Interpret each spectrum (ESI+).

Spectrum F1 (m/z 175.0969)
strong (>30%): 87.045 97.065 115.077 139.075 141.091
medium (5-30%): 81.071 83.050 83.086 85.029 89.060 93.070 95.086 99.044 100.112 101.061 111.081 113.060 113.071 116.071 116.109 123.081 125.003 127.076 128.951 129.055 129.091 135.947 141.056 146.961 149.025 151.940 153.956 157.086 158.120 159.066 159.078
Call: The ion is C8H15O4+. RT = 0.6 min.
Annotated peaks: 159.066 C7H11O4+ (CH4 lost); 157.086 C8H13O3+ (H2O lost); 139.075 C8H11O2+ (2 H2O lost); 129.091 C7H13O2+ (CH2O2 lost); 129.055 C6H9O3+ (C2H6O lost); 127.076 C7H11O2+ (CH4O2 lost); 113.060 C6H9O2+ (C2H6O2 lost); 111.081 C7H11O+ (CH2O2 + H2O lost); 99.044 C5H7O2+ (C3H8O2 lost); 97.065 C6H9O+ (C2H6O3 lost); 95.086 C7H11+ (CH4O4 lost); 93.070 C7H9+ (CH6O4 lost); 89.060 C4H9O2+ (C4H6O2 lost); 87.045 C4H7O2+ (C4H8O2 lost); 85.029 C4H5O2+ (C4H10O2 lost); 83.086 C6H11+ (C2H4O4 lost); 83.050 C5H7O+ (C3H8O3 lost); 81.071 C6H9+ (C2H6O4 lost)

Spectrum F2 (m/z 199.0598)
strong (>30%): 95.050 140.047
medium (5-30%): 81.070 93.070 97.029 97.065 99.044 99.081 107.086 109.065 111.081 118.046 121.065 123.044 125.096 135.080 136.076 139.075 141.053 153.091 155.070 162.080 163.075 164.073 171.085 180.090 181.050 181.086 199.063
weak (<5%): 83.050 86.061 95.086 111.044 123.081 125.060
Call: The ion is C9H11O5+. Likely class: Benzene and substituted derivatives. RT = 1.0 min.
Annotated peaks: 181.050 C9H9O4+ (H2O lost); 155.070 C8H11O3+ (CO2 lost); 140.047 C7H8O3+•; 125.060 C7H9O2+ (C2H2O3 lost); 123.044 C7H7O2+ (C2H4O3 lost); 121.065 C8H9O+ (CH2O4 lost); 111.081 C7H11O+ (C2O4 lost); 111.044 C6H7O2+ (C3H4O3 lost); 109.065 C7H9O+ (C2H2O4 lost); 99.081 C6H11O+ (C3O4 lost); 99.044 C5H7O2+; 97.065 C6H9O+; 97.029 C5H5O2+; 95.050 C6H7O+; 93.070 C7H9+; 83.050 C5H7O+; 81.070 C6H9+

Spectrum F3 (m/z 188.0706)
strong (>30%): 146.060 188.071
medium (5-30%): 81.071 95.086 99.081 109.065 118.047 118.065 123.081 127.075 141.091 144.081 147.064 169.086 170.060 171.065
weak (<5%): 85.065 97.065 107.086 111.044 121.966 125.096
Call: The ion is C11H10NO2+. RT = 1.0 min.
Annotated peaks: 188.071 C11H10NO2+ (precursor); 170.060 C11H8NO+ (H2O lost); 146.060 C9H8NO+ (C2H2O lost); 144.081 C10H10N+ (CO2 lost); 118.065 C8H8N+ (C3H2O2 lost); 111.044 C6H7O2+ (C5H3N lost)

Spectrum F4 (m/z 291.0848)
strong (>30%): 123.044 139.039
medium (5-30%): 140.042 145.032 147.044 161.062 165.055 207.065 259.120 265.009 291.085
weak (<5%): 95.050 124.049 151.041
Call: Ion formula probably C15H15O6+. RT = 1.0 min.
Annotated peaks: 291.085 C15H15O6+ (precursor); 207.065 C11H11O4+ (C4H4O2 lost); 165.055 C9H9O3+; 147.044 C9H7O2+; 139.039 C7H7O3+; 123.044 C7H7O2+

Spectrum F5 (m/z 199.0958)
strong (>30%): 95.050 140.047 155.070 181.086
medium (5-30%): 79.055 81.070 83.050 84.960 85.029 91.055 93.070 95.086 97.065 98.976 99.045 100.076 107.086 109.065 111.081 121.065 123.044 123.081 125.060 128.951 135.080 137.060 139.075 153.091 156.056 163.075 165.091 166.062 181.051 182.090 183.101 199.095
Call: Likely formula C10H14O4 ([M+H]+, ion C10H15O4+). RT = 1.2 min.
Annotated peaks: 199.095 C10H15O4+ (precursor); 181.086 C10H13O3+ (H2O lost); 163.075 C10H11O2+ (2 H2O lost); 155.070 C8H11O3+ (C2H4O lost); 153.091 C9H13O2+ (CH2O2 lost); 140.047 C7H8O3+•; 139.075 C8H11O2+ (C2H4O2 lost); 137.060 C8H9O2+ (C2H6O2 lost); 135.080 C9H11O+ (CH2O2 + H2O lost); 125.060 C7H9O2+ (C3H6O2 lost); 123.081 C8H11O+ (C2H4O3 lost); 123.044 C7H7O2+ (C3H8O2 lost); 121.065 C8H9O+ (C2H6O3 lost); 111.081 C7H11O+ (C3H4O3 lost); 109.065 C7H9O+ (C3H6O3 lost); 107.086 C8H11+ (C2H4O4 lost); 99.045 C5H7O2+; 97.065 C6H9O+; 95.086 C7H11+; 95.050 C6H7O+; 93.070 C7H9+; 91.055 C7H7+; 85.029 C4H5O2+; 83.050 C5H7O+; 81.070 C6H9+; 79.055 C6H7+

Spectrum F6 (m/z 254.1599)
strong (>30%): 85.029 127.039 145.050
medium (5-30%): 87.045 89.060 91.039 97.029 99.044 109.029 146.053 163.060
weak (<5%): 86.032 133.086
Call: Likely formula C10H20O6 ([M+NH4]+, ion C10H24NO6+). RT = 1.2 min.
Annotated peaks: 127.039 C6H7O3+; 109.029 C6H5O2+; 99.044 C5H7O2+; 97.029 C5H5O2+; 91.039 C3H7O3+; 89.060 C4H9O2+; 87.045 C4H7O2+; 85.029 C4H5O2+
Candidates for C10H20O6 [M+NH4]+, with the chance of each: Butyl-a-glucopyranoside, CCCCOC1OC(CO)C(O)C(O)C1O (0.29); 2-butan-2-yloxy-6-(hydroxymethyl)oxane-3,4,5-triol, CCC(C)OC1OC(CO)C(O)C(O)C1O (0.09); 2-(hydroxymethyl)-6-(2-methylpropoxy)oxane-3,4,5-triol, CC(C)COC1OC(CO)C(O)C(O)C1O (0.07); n-butyl-beta-d-fructopyranoside, CCCCOC1(CO)OCC(O)C(O)C1O (0.03); other (0.52)

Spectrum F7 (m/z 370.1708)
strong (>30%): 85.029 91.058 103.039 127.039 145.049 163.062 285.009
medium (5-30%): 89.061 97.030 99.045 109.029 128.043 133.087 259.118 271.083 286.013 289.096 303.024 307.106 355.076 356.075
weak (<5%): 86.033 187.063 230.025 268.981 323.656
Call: The ion is C14H28NO10+. Likely class: Saccharolipids. RT = 1.3 min.
Annotated peaks: 271.083 C12H15O7+ (C2H13NO3 lost); 259.118 C12H19O6+; 163.062 C9H9NO2+•; 145.049 C6H9O4+; 127.039 C6H7O3+; 109.029 C6H5O2+; 103.039 C4H7O3+; 85.029 C4H5O2+

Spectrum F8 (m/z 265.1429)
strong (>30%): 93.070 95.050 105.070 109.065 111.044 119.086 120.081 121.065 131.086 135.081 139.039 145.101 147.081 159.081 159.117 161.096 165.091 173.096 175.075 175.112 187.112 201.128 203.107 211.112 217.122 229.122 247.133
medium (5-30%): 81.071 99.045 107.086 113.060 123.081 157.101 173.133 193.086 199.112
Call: No annotation. RT = 1.6 min

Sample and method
Listed for the study as a whole: Homo sapiens, environmental samples
Acquired on: Orbitrap (Q-Exactive)
Preparation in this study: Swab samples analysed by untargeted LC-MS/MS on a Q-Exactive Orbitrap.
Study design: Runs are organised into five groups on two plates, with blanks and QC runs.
Material: swab
Repository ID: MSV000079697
